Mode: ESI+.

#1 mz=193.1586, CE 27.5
67.055|0.34 <C5H7+ (loss of C8H14O)>
81.070|0.32 <C6H9+ (loss of C7H12O)>
95.086|0.55 <C7H11+ (loss of C6H10O)>
105.070|0.32 <C8H9+ (loss of C5H12O)>
107.086|0.31 <C8H11+ (loss of C5H10O)>
109.101|0.80 <C8H13+ (loss of C5H8O)>
119.086|0.79 <C9H11+ (loss of C4H10O)>
121.101|0.30 <C9H13+ (loss of C4H8O)>
123.080|0.28 <C8H11O+ (loss of C5H10)>
133.101|0.50 <C10H13+ (loss of C3H8O)>
135.117|0.41 <C10H15+ (loss of C3H6O)>
137.096|0.31 <C9H13O+ (loss of C4H8)>
175.148|0.49 <C13H19+ (loss of H2O)>
193.158|1.00 <C13H21O+ precursor>
Assignment: Level 3: related to the [M+H-2H2O]+ ion of 12-Hydroxy lauric acid, O=C(O)CCCCCCCCCCCO, with +C (+12.0000 Da). (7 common, 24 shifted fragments) Ion formula C13H21O+. The scaffold is a hypothesis.

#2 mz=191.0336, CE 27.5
53.039|0.02
79.018|0.04 <C5H3O+ (loss of C5H4O3)>
79.055|0.21
83.013|0.11 <C4H3O2+ (loss of C6H4O2)>
89.039|0.04 <C7H5+ (loss of C3H2O4)>
95.050|0.13
105.045|0.05
107.049|0.34 <C7H7O+ (loss of C3O3)>
117.034|0.03 <C8H5O+ (loss of C2H2O3)>
135.044|0.51 <C8H7O2+ (loss of C2O2)>
163.039|0.55 <C9H7O3+ (loss of CO)>
191.034|1.00 <C10H7O4+ precursor>
Assignment: The ion is C10H7O4+.

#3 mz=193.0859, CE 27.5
79.055|0.15 <C6H7+ (loss of C5H6O3)>
91.055|0.24 <C7H7+ (loss of C4H6O3)>
103.055|0.15 <C8H7+ (loss of C3H6O3)>
105.070|1.00 <C8H9+ (loss of C3H4O3)>
115.054|0.20 <C9H7+ (loss of C2H6O3)>
118.042|0.10 <C8H6O+•>
119.085|0.07 <C9H11+ (loss of C2H2O3)>
133.028|0.08 <C8H5O2+ (loss of C3H8O)>
133.065|0.72 <C9H9O+ (loss of C2H4O2)>
133.101|0.47
143.060|0.07
147.117|0.09
161.060|0.73 <C10H9O2+ (loss of CH4O)>
193.085|0.11 <C11H13O3+ precursor>
Assignment: The ion is C11H13O3+.

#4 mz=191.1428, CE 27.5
69.034|0.15 <C4H5O+ (loss of C9H14)>
83.050|0.11 <C5H7O+ (loss of C8H12)>
105.070|0.11 <C8H9+ (loss of C5H10O)>
107.086|0.31 <C8H11+ (loss of C5H8O)>
119.086|0.10 <C9H11+ (loss of C4H8O)>
121.101|0.16 <C9H13+ (loss of C4H6O)>
131.085|0.14 <C10H11+ (loss of C3H8O)>
133.101|0.21 <C10H13+ (loss of C3H6O)>
135.080|0.14 <C9H11O+ (loss of C4H8)>
147.117|0.09 <C11H15+ (loss of C2H4O)>
149.096|0.11 <C10H13O+ (loss of C3H6)>
149.132|0.09 <C11H17+ (loss of C2H2O)>
173.132|0.20 <C13H17+ (loss of H2O)>
191.143|1.00 <C13H19O+ precursor>
Assignment: Level 3: related to the [M+H-2H2O]+ ion of Dihydrojasmonic Acid, CCCCCC1C(=O)CCC1CC(=O)O, with +CH2 (+14.0157 Da). 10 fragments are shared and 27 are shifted. That gives C13H19O+. Reads as one more CH2 (methylated form or homolog). Treat the relationship as a lead only.

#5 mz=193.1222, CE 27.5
81.070|0.49 <C6H9+ (loss of C6H8O2)>
83.050|0.22 <C5H7O+ (loss of C7H10O)>
91.055|0.22 <C7H7+ (loss of C5H10O2)>
105.070|0.48 <C8H9+ (loss of C4H8O2)>
109.065|0.93 <C7H9O+ (loss of C5H8O)>
119.086|0.58 <C9H11+ (loss of C3H6O2)>
133.065|0.23 <C9H9O+ (loss of C3H8O)>
133.101|0.35 <C10H13+ (loss of C2H4O2)>
135.080|0.28 <C9H11O+ (loss of C3H6O)>
147.117|0.33 <C11H15+ (loss of CH2O2)>
151.111|0.34 <C10H15O+ (loss of C2H2O)>
160.088|0.31 <C11H12O+•>
175.112|1.00 <C12H15O+ (loss of H2O)>
193.122|1.00 <C12H17O2+ precursor>
Assignment: The ion is C12H17O2+.
Candidates, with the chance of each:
- Jasmonic acid, CCC=CCC1C(=O)CCC1CC(=O)O as [M+H-H2O]+, p=0.07
- CC(O)C=CC1(O)C=CC(=O)CC1(C)C as [M+H-H2O]+, p=0.04
- 4a,5-dimethyl-4,5,6,7-tetrahydronaphthalene-1,3-dione, CC1CCC=C2C(=O)CC(=O)CC21C as [M+H]+, p=0.03
- not listed, p=0.86

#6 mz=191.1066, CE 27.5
81.071|0.06 <C6H9+ (loss of C6H6O2)>
93.070|0.06 <C7H9+ (loss of C5H6O2)>
103.055|0.07 <C8H7+ (loss of C4H8O2)>
107.049|0.07 <C7H7O+ (loss of C5H8O)>
107.086|0.07 <C8H11+ (loss of C4H4O2)>
121.065|0.19 <C8H9O+ (loss of C4H6O)>
123.044|0.10 <C7H7O2+ (loss of C5H8)>
131.049|0.09 <C9H7O+ (loss of C3H8O)>
133.101|0.06 <C10H13+ (loss of C2H2O2)>
135.080|0.05 <C9H11O+ (loss of C3H4O)>
149.060|1.00 <C9H9O2+ (loss of C3H6)>
159.055|0.07
163.075|0.08 <C10H11O2+ (loss of C2H4)>
191.106|0.37 <C12H15O2+ precursor>
Assignment: The ion is C12H15O2+.

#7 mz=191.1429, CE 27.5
91.055|0.26 <C7H7+ (loss of C6H12O)>
93.070|0.18 <C7H9+ (loss of C6H10O)>
105.070|0.40 <C8H9+ (loss of C5H10O)>
107.086|0.68 <C8H11+ (loss of C5H8O)>
121.065|0.28 <C8H9O+ (loss of C5H10)>
121.101|0.25 <C9H13+ (loss of C4H6O)>
131.086|0.46 <C10H11+ (loss of C3H8O)>
133.101|1.00 <C10H13+ (loss of C3H6O)>
135.080|0.17 <C9H11O+ (loss of C4H8)>
145.101|0.28 <C11H13+ (loss of C2H6O)>
149.060|0.16
149.133|0.18 <C11H17+ (loss of C2H2O)>
173.132|0.40 <C13H17+ (loss of H2O)>
191.143|0.94 <C13H19O+ precursor>
Assignment: The ion is C13H19O+.

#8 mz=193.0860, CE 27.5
79.055|0.14 <C6H7+ (loss of C5H6O3)>
91.055|0.08 <C7H7+ (loss of C4H6O3)>
103.055|0.19 <C8H7+ (loss of C3H6O3)>
105.070|1.00 <C8H9+ (loss of C3H4O3)>
115.054|0.23 <C9H7+ (loss of C2H6O3)>
118.041|0.11 <C8H6O+•>
119.086|0.10 <C9H11+ (loss of C2H2O3)>
133.028|0.08 <C8H5O2+ (loss of C3H8O)>
133.065|0.87 <C9H9O+ (loss of C2H4O2)>
143.060|0.08
147.080|0.23 <C10H11O+ (loss of CH2O2)>
161.060|0.89 <C10H9O2+ (loss of CH4O)>
175.075|0.11 <C11H11O2+ (loss of H2O)>
193.085|0.20 <C11H13O3+ precursor>
Assignment: The ion is C11H13O3+.

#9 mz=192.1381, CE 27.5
72.045|0.07 <C3H6NO+ (loss of C9H12)>
91.055|0.08 <C7H7+ (piece *c1cccc(C)c1)>
100.076|0.05 <C5H10NO+ (piece *C(=O)N(CC)CC)>
109.065|0.10 <C7H9O+ (loss of C5H9N)>
119.049|1.00 <C8H7O+ (piece *C(=O)c1cccc(C)c1)>
192.138|0.38 <C12H18NO+ precursor>
Assignment: DEET, C12H17NO, [M+H]+, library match (level 2). SMILES CCN(CC)C(=O)c1cccc(C)c1.

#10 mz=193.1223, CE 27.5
81.070|0.49 <C6H9+ (loss of C6H8O2)>
91.055|0.23 <C7H7+ (loss of C5H10O2)>
105.070|0.50 <C8H9+ (loss of C4H8O2)>
109.065|0.89 <C7H9O+ (loss of C5H8O)>
119.086|0.53 <C9H11+ (loss of C3H6O2)>
133.065|0.23 <C9H9O+ (loss of C3H8O)>
133.101|0.42 <C10H13+ (loss of C2H4O2)>
135.080|0.27 <C9H11O+ (loss of C3H6O)>
147.117|0.29 <C11H15+ (loss of CH2O2)>
151.112|0.32 <C10H15O+ (loss of C2H2O)>
160.088|0.31 <C11H12O+•>
161.060|0.23
175.112|1.00 <C12H15O+ (loss of H2O)>
193.122|0.99 <C12H17O2+ precursor>
Assignment: The ion is C12H17O2+.
Candidates, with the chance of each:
- Jasmonic acid, CCC=CCC1C(=O)CCC1CC(=O)O as [M+H-H2O]+, p=0.07
- CC(O)C=CC1(O)C=CC(=O)CC1(C)C as [M+H-H2O]+, p=0.04
- 4a,5-dimethyl-4,5,6,7-tetrahydronaphthalene-1,3-dione, CC1CCC=C2C(=O)CC(=O)CC21C as [M+H]+, p=0.03
- not listed, p=0.86

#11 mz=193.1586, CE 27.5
55.055|0.16 <C4H7+ (loss of C9H14O)>
67.055|0.32 <C5H7+ (loss of C8H14O)>
81.070|0.14 <C6H9+ (loss of C7H12O)>
85.065|0.25 <C5H9O+ (loss of C8H12)>
93.070|0.21 <C7H9+ (loss of C6H12O)>
95.086|0.17 <C7H11+ (loss of C6H10O)>
99.081|1.00 <C6H11O+ (loss of C7H10)>
105.070|0.14 <C8H9+ (loss of C5H12O)>
107.086|0.23 <C8H11+ (loss of C5H10O)>
109.101|0.59 <C8H13+ (loss of C5H8O)>
133.101|0.19 <C10H13+ (loss of C3H8O)>
135.117|0.27 <C10H15+ (loss of C3H6O)>
137.096|0.23 <C9H13O+ (loss of C4H8)>
193.159|0.61 <C13H21O+ precursor>
Assignment: C13H21O+; most likely C13H20O as [M+H]+. No structure assigned.
Candidates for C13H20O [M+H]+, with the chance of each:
- Ionone, CC(=O)C=CC1C(C)=CCCC1(C)C, p=0.13
- pseudoionone, CC(=O)C=CC=C(C)CCC=C(C)C, p=0.13
- Edulan II, CC1CC=C2C(C)(C)CC=CC2(C)O1, p=0.03
- not listed, p=0.71

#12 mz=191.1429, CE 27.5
91.055|0.17 <C7H7+ (loss of C6H12O)>
93.070|0.23 <C7H9+ (loss of C6H10O)>
95.086|0.18 <C7H11+ (loss of C6H8O)>
97.065|0.14 <C6H9O+ (loss of C7H10)>
105.070|0.26 <C8H9+ (loss of C5H10O)>
107.086|0.33 <C8H11+ (loss of C5H8O)>
121.101|0.35 <C9H13+ (loss of C4H6O)>
131.085|0.23 <C10H11+ (loss of C3H8O)>
133.101|0.30 <C10H13+ (loss of C3H6O)>
135.080|0.22 <C9H11O+ (loss of C4H8)>
147.117|0.18 <C11H15+ (loss of C2H4O)>
149.132|0.18 <C11H17+ (loss of C2H2O)>
173.132|0.32 <C13H17+ (loss of H2O)>
191.143|1.00 <C13H19O+ precursor>
Assignment: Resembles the [M+H-2H2O]+ spectrum of Dihydrojasmonic Acid (CCCCCC1C(=O)CCC1CC(=O)O, m/z 177.1274); the precursor differs by +CH2. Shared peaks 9, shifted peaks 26. That gives C13H19O+. Suggests one more CH2 (methylated form or homolog). The link is tentative.

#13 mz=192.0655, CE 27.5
104.049|0.04
105.034|0.06 <C7H5O+ (loss of C3H5NO2)>
132.044|0.46 <C8H6NO+ (loss of C2H4O2)>
133.052|0.49 <C8H7NO+•>
148.075|0.11 <C9H10NO+ (loss of CO2)>
160.039|1.00 <C9H6NO2+ (loss of CH4O)>
178.050|0.45 <C9H8NO3+ (loss of CH2)>
192.065|0.17 <C10H10NO3+ precursor>
Assignment: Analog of Methyl indole-3-carboxylate (COC(=O)c1c[nH]c2ccccc12); mass difference +15.9949, +O. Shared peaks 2, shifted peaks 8. Likely C10H9NO3, observed as [M+H]+. Suggests an extra oxygen (hydroxylated or oxidized form).

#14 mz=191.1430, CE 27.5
69.034|0.14 <C4H5O+ (loss of C9H14)>
91.055|0.18 <C7H7+ (loss of C6H12O)>
103.055|0.14 <C8H7+ (loss of C5H12O)>
105.070|0.29 <C8H9+ (loss of C5H10O)>
107.086|0.53 <C8H11+ (loss of C5H8O)>
119.086|0.16 <C9H11+ (loss of C4H8O)>
121.101|0.21 <C9H13+ (loss of C4H6O)>
131.049|0.16
131.086|0.39 <C10H11+ (loss of C3H8O)>
133.101|0.52 <C10H13+ (loss of C3H6O)>
135.080|0.18 <C9H11O+ (loss of C4H8)>
145.101|0.22 <C11H13+ (loss of C2H6O)>
173.132|0.29 <C13H17+ (loss of H2O)>
191.143|1.00 <C13H19O+ precursor>
Assignment: The ion is C13H19O+.

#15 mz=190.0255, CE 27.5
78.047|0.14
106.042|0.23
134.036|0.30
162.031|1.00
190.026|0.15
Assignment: Unassigned.

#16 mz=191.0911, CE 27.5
71.050|1.00 <C4H7O+ (loss of C4H8O4)>
85.065|0.12 <C5H9O+ (loss of C3H6O4)>
91.055|0.04 <C7H7+ (loss of CH8O5)>
113.060|0.09 <C6H9O2+ (loss of C2H6O3)>
127.075|0.29 <C7H11O2+ (loss of CH2O2 + H2O)>
131.070|0.20 <C6H11O3+ (loss of C2H4O2)>
131.085|0.07
145.086|0.35 <C7H13O3+ (loss of CH2O2)>
Assignment: C8H15O5+; most likely C8H14O5 as [M+H]+. No structure assigned.
Candidates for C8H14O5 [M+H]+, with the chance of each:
- 3-hydroxy-3-methoxycarbonyl-4-methylpentanoic acid, COC(=O)C(O)(CC(=O)O)C(C)C, p=0.21
- COC(=O)CC(O)(C(=O)O)C(C)C (in silico), p=0.03
- not listed, p=0.76

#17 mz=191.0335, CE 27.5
53.039|0.03
77.039|0.03 <C6H5+ (loss of C4H2O4)>
79.018|0.04 <C5H3O+ (loss of C5H4O3)>
79.055|0.23
83.013|0.11 <C4H3O2+ (loss of C6H4O2)>
89.039|0.05 <C7H5+ (loss of C3H2O4)>
95.050|0.14
105.045|0.05
107.049|0.33 <C7H7O+ (loss of C3O3)>
117.034|0.03 <C8H5O+ (loss of C2H2O3)>
135.044|0.50 <C8H7O2+ (loss of C2O2)>
137.023|0.03 <C7H5O3+ (loss of C3H2O)>
163.039|0.55 <C9H7O3+ (loss of CO)>
191.034|1.00 <C10H7O4+ precursor>
Assignment: The ion is C10H7O4+.

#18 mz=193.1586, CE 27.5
67.055|0.35 <C5H7+ (loss of C8H14O)>
81.070|0.35 <C6H9+ (loss of C7H12O)>
95.086|0.48 <C7H11+ (loss of C6H10O)>
105.070|0.31 <C8H9+ (loss of C5H12O)>
107.086|0.33 <C8H11+ (loss of C5H10O)>
109.101|0.84 <C8H13+ (loss of C5H8O)>
119.086|0.72 <C9H11+ (loss of C4H10O)>
121.101|0.29 <C9H13+ (loss of C4H8O)>
123.081|0.27 <C8H11O+ (loss of C5H10)>
133.101|0.58 <C10H13+ (loss of C3H8O)>
135.117|0.45 <C10H15+ (loss of C3H6O)>
137.096|0.29 <C9H13O+ (loss of C4H8)>
175.148|0.53 <C13H19+ (loss of H2O)>
193.159|1.00 <C13H21O+ precursor>
Assignment: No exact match. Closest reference: 12-Hydroxy lauric acid, O=C(O)CCCCCCCCCCCO ([M+H-2H2O]+ 181.1587), shifted by +12.0000 (+C). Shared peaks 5, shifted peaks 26. That gives C13H21O+. Treat the relationship as a lead only.

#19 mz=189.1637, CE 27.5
69.071|0.13 <C5H9+ (loss of C9H12)>
81.070|0.17 <C6H9+ (loss of C8H12)>
84.045|0.12
91.055|0.16 <C7H7+ (loss of C7H14)>
93.071|0.10 <C7H9+ (loss of C7H12)>
95.086|0.35 <C7H11+ (loss of C7H10)>
105.070|0.40 <C8H9+ (loss of C6H12)>
107.086|0.17 <C8H11+ (loss of C6H10)>
109.101|0.09 <C8H13+ (loss of C6H8)>
119.086|0.54 <C9H11+ (loss of C5H10)>
133.101|0.46 <C10H13+ (loss of C4H8)>
147.117|0.33 <C11H15+ (loss of C3H6)>
161.132|0.10 <C12H17+ (loss of C2H4)>
189.164|1.00 <C14H21+ precursor>
Assignment: The ion is C14H21+.

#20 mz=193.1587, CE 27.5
81.070|0.25 <C6H9+ (loss of C7H12O)>
95.086|0.35 <C7H11+ (loss of C6H10O)>
105.070|1.00 <C8H9+ (loss of C5H12O)>
107.086|0.31 <C8H11+ (loss of C5H10O)>
109.101|0.43 <C8H13+ (loss of C5H8O)>
119.086|0.44 <C9H11+ (loss of C4H10O)>
123.081|0.27 <C8H11O+ (loss of C5H10)>
133.065|0.74
133.101|0.34 <C10H13+ (loss of C3H8O)>
135.117|0.51 <C10H15+ (loss of C3H6O)>
137.096|0.22 <C9H13O+ (loss of C4H8)>
161.060|0.61
175.148|0.29 <C13H19+ (loss of H2O)>
193.159|0.52 <C13H21O+ precursor>
Assignment: The ion is C13H21O+.

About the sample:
Source given for the study: Clematis chinensis
MS platform: Q Exactive
Dataset: Reference metabolome of Clematis chinensis, several tissues, redundant spectra removed
